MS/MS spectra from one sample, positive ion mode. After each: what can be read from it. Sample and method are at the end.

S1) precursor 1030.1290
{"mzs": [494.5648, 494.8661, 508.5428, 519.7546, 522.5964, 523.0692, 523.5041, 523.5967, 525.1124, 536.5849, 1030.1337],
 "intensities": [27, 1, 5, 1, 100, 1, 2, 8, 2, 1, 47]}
Unknown. Retention 560 s.

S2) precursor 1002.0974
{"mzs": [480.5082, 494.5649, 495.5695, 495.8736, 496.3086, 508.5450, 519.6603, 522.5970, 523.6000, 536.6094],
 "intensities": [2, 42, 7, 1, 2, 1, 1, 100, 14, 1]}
No confident match or formula. Retention 507 s.

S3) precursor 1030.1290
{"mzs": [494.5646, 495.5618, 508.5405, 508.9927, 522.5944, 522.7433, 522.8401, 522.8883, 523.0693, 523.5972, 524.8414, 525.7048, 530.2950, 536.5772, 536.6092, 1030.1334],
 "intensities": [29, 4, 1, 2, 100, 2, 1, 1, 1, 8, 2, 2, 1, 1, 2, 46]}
Not annotated. Retention 548 s.

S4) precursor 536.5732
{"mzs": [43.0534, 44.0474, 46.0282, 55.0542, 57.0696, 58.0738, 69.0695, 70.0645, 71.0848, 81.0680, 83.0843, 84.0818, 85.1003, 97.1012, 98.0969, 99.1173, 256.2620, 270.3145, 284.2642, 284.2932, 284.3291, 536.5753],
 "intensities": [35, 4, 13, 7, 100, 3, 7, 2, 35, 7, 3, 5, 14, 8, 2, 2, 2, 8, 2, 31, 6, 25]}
Ion formula C36H74NO+; adduct and structure open. Retention 549 s.
Fragment ions: m/z 43.0534 C3H7+ | m/z 46.0282 CH4NO+ | m/z 55.0542 C4H7+ | m/z 57.0696 C4H9+ | m/z 69.0695 C5H9+ | m/z 71.0848 C5H11+ | m/z 84.0818 C5H10N+ | m/z 85.1003 C6H13+ | m/z 97.1012 C7H13+ | m/z 270.3145 C18H40N+ | m/z 284.2932 C18H38NO+ | m/z 284.3291 C19H42N+ | m/z 536.5753 C36H74NO+ (precursor)

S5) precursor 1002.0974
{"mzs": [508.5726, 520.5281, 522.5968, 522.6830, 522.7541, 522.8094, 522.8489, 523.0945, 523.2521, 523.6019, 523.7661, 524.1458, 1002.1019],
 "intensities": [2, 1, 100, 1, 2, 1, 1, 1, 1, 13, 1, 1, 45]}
No annotation. Retention 498 s.

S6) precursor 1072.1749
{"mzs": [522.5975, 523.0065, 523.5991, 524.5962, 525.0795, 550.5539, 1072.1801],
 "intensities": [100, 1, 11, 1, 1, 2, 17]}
Unassigned. Retention 502 s.

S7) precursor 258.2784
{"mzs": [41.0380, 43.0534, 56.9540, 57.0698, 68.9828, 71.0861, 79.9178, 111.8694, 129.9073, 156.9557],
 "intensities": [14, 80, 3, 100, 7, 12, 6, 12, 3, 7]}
Ion formula C16H36NO+; adduct and structure open. Retention 573 s.
Fragment ions: m/z 41.0380 C3H5+ | m/z 43.0534 C3H7+ | m/z 57.0698 C4H9+ | m/z 71.0861 C5H11+

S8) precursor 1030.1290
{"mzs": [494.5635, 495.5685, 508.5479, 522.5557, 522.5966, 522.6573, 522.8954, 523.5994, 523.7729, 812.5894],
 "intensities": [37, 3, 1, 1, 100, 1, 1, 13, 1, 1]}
No annotation. Retention 549 s.

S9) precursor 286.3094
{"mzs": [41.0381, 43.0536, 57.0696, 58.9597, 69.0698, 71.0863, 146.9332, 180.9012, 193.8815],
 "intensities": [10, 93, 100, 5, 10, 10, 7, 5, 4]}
Ion formula C18H40NO+; adduct and structure open. Retention 572 s.
Fragment ions: m/z 41.0381 C3H5+ | m/z 43.0536 C3H7+ | m/z 57.0696 C4H9+ | m/z 69.0698 C5H9+ | m/z 71.0863 C5H11+

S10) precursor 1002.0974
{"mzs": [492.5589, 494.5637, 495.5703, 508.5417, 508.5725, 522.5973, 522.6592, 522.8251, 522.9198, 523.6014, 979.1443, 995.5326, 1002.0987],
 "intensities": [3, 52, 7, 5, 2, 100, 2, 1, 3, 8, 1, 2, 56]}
Not annotated. Retention 509 s.

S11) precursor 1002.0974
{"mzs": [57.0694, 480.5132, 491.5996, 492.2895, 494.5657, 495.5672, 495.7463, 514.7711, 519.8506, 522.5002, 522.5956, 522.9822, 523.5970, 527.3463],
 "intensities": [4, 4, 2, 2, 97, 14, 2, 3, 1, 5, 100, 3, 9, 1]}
No annotation. Retention 514 s.

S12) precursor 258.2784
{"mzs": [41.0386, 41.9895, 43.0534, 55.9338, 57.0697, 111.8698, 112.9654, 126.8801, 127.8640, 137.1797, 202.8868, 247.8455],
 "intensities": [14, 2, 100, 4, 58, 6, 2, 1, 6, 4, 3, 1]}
Ion formula C16H36NO+; adduct and structure open. Retention 571 s.
Fragment ions: m/z 41.0386 C3H5+ | m/z 43.0534 C3H7+ | m/z 57.0697 C4H9+

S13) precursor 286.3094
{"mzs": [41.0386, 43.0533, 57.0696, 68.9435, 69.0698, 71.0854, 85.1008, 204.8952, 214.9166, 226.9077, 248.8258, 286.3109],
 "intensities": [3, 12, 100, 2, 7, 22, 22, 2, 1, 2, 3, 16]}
Ion formula C18H40NO+; adduct and structure open. Retention 572 s.
Fragment ions: m/z 43.0533 C3H7+ | m/z 57.0696 C4H9+ | m/z 69.0698 C5H9+ | m/z 71.0854 C5H11+ | m/z 85.1008 C6H13+ | m/z 286.3109 C18H40NO+ (precursor)

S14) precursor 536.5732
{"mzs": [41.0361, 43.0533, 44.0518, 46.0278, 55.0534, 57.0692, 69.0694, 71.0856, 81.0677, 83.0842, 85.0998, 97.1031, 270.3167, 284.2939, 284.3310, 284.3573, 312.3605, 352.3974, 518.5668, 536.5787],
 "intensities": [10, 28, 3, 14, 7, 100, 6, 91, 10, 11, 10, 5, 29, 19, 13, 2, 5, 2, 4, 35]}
Ion C36H74NO+, likely [M+H]+ of C36H73NO; structure open. Retention 565 s.
Structure candidates for C36H73NO [M+H]+, most likely first: N-octadecyloctadecanamide, CCCCCCCCCCCCCCCCCCNC(=O)CCCCCCCCCCCCCCCCC (34%) | N-octadecyloctadecan-1-imine oxide, CCCCCCCCCCCCCCCCCC=[N+]([O-])CCCCCCCCCCCCCCCCCC (7%) | 16-methyl-N-(16-methylheptadecyl)heptadecanamide, CC(C)CCCCCCCCCCCCCCCNC(=O)CCCCCCCCCCCCCCC(C)C (5%) | CCCCCCCCCCCCCCCCCCN(C=O)CCCCCCCCCCCCCCCCC (in silico) (4%) | not listed (50%)
Fragment ions: m/z 43.0533 C3H7+ | m/z 46.0278 CH4NO+ | m/z 55.0534 C4H7+ | m/z 57.0692 C4H9+ | m/z 69.0694 C5H9+ | m/z 71.0856 C5H11+ | m/z 270.3167 C18H40N+ | m/z 284.2939 C18H38NO+ | m/z 284.3310 C19H42N+ | m/z 312.3605 C21H46N+ | m/z 518.5668 C36H72N+ (loss of H2O) | m/z 536.5787 C36H74NO+ (precursor)

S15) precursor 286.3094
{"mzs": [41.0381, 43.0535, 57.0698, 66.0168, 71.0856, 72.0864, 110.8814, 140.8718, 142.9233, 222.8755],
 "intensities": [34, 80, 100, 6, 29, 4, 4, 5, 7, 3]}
Ion formula C18H40NO+; adduct and structure open. Retention 568 s.
Fragment ions: m/z 41.0381 C3H5+ | m/z 43.0535 C3H7+ | m/z 57.0698 C4H9+ | m/z 71.0856 C5H11+

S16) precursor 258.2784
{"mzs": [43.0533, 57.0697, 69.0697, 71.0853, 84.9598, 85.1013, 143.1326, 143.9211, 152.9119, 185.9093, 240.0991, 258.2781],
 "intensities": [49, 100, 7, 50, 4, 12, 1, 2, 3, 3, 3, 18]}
Ion formula C16H36NO+; adduct and structure open. Retention 568 s.
Fragment ions: m/z 43.0533 C3H7+ | m/z 57.0697 C4H9+ | m/z 69.0697 C5H9+ | m/z 71.0853 C5H11+ | m/z 85.1013 C6H13+ | m/z 258.2781 C16H36NO+ (precursor)

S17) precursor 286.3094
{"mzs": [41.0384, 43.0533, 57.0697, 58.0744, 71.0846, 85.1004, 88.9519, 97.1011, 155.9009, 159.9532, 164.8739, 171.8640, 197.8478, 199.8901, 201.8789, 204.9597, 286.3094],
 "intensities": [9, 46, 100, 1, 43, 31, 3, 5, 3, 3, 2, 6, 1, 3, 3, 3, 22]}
Ion formula C18H40NO+; adduct and structure open. Retention 568 s.
Fragment ions: m/z 41.0384 C3H5+ | m/z 43.0533 C3H7+ | m/z 57.0697 C4H9+ | m/z 71.0846 C5H11+ | m/z 85.1004 C6H13+ | m/z 97.1011 C7H13+ | m/z 286.3094 C18H40NO+ (precursor)

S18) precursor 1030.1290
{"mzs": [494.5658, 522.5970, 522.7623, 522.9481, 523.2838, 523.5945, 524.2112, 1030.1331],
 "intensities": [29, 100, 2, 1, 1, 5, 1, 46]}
No confident match or formula. Retention 545 s.

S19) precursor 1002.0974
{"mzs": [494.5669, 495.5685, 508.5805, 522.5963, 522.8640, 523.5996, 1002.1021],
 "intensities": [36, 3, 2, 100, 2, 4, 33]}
Unknown. Retention 506 s.

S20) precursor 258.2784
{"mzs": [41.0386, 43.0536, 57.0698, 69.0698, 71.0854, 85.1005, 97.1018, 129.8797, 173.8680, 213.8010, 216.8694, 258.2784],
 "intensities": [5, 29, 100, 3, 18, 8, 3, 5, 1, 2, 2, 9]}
Ion formula C16H36NO+; adduct and structure open. Retention 571 s.
Fragment ions: m/z 41.0386 C3H5+ | m/z 43.0536 C3H7+ | m/z 57.0698 C4H9+ | m/z 71.0854 C5H11+ | m/z 85.1005 C6H13+ | m/z 258.2784 C16H36NO+ (precursor)

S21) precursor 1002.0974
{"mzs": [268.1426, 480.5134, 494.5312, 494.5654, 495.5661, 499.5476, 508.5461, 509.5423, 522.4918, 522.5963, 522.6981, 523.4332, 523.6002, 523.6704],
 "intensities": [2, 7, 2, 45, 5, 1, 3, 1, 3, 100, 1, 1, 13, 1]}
Not annotated. Retention 507 s.

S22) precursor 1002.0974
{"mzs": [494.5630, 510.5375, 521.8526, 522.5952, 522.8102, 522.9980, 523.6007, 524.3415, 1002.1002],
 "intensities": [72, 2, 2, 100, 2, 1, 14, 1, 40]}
Unassigned. Retention 514 s.

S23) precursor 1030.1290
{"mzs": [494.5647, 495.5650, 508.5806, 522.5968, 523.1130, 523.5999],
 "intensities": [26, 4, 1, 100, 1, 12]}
No annotation. Retention 545 s.

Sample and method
Organism or sample type: Phaeobacter piscinae
Instrument: 6540 Q-TOF LC/MS
Genome: PRJNA266107
Time: 17 h
Strain: S26
Project: Phaeobacter and mutant time series 17 and 72 hours
Accession: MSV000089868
